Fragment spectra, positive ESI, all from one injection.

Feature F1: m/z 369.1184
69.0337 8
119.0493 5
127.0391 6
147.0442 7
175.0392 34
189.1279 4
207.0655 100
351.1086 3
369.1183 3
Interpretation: Main product ions: 207.0655 C11H11O4+, 175.0392 C10H7O3+, 147.0442 C9H7O2+, 69.0337 C4H5O+. The ion is C17H21O9+. Likely class: Cinnamic acids and derivatives. (p = 1.00). Observed at 3.1 min. Energy setting: 30.

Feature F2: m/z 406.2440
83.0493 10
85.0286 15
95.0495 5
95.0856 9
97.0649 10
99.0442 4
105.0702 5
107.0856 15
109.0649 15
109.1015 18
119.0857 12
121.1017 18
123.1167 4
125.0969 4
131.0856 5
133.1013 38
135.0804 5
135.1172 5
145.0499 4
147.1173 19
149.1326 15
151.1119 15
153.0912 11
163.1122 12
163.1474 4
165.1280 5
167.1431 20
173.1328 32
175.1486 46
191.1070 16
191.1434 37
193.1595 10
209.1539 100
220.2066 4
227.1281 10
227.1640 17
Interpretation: Peaks explained: 209.1539 C13H21O2+, 175.1486 C13H19+. Ion C19H36NO8+, likely [M+NH4]+ of C19H32O8; structure open. Likely class: Prenol lipids. (p = 0.97). Observed at 3.1 min. Energy setting: 30.

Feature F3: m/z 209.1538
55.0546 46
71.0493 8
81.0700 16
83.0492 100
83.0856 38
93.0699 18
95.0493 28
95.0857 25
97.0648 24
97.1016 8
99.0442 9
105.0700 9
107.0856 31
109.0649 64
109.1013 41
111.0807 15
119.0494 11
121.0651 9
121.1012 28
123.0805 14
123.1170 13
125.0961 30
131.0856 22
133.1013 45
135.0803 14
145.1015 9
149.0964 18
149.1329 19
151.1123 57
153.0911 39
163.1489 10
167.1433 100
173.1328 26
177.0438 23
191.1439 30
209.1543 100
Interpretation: Fragment formulas: 167.1433 C11H19O+, 83.0492 C5H7O+. The ion is C13H21O2+. (p = 1.00). Observed at 3.1 min. Energy setting: 30.

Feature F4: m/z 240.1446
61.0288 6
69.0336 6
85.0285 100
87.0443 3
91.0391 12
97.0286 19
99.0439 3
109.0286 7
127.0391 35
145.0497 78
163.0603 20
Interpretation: Fragment formulas: 145.0497 C6H9O4+, 85.0285 C4H5O2+. Ion C9H22NO6+, likely [M+NH4]+ of C9H18O6; structure open. Likely class: Organooxygen compounds. (p = 0.99). Observed at 3.1 min. Energy setting: 30.
Ranked candidates for C9H18O6 [M+NH4]+: 2-(hydroxymethyl)-6-propan-2-yloxyoxane-3,4,5-triol, CC(C)OC1OC(CO)C(O)C(O)C1O 0.39 | 2-(hydroxymethyl)-6-propoxyoxane-3,4,5-triol, CCCOC1OC(CO)C(O)C(O)C1O 0.22 | none of these 0.39

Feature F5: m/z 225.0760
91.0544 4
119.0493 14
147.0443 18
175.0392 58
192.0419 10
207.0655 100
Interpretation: Losses: H2O (water) to 207.0655. Diagnostic: 147.0443 coumaroyl acylium. [M+H]+ of Sinapic acid (C11H12O5); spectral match. COc1cc(C=CC(=O)O)cc(OC)c1O. Class: Phenylpropanoids and polyketides / Cinnamic acids and derivatives. Observed at 3.2 min. Energy setting: 30.

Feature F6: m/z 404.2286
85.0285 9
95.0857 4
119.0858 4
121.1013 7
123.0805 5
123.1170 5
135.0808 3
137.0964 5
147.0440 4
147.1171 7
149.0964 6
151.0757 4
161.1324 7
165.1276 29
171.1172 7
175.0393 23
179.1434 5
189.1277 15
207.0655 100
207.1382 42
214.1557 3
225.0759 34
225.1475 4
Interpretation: Fragments: 207.1382 C13H19O2+, 207.0655 C11H11O4+, 175.0393 C10H7O3+, 165.1276 C11H17O+. Ion C19H34NO8+, likely [M+NH4]+ of C19H30O8; structure open. (p = 0.93). Observed at 3.1 min. Energy setting: 30.

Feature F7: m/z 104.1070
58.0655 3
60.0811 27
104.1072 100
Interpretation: Fragments: 60.0811 C3H10N+, 58.0655 C3H8N+. Choline, C[N+](C)(C)CCO; C5H14NO, [M]+. No standard was run. Likely class: Organonitrogen compounds. (p = 0.93). Observed at 3.2 min. Energy setting: 30.
Ranked candidates for C5H14NO [M]+: Choline, C[N+](C)(C)CCO 0.93 | none of these 0.07

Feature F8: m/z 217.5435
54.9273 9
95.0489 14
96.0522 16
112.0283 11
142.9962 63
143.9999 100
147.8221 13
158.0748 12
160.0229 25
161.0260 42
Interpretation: Not annotated. Observed at 3.1 min. Energy setting: 30.

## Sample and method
Organism or sample type: Arabidopsis thaliana
Instrument: Thermo Q Exactive HF hybrid Orbitrap
Material: plant tissue
Method: HILIC amide, positive mode
Study: Arabidopsis Nit1 knockout metabolomics
Accession: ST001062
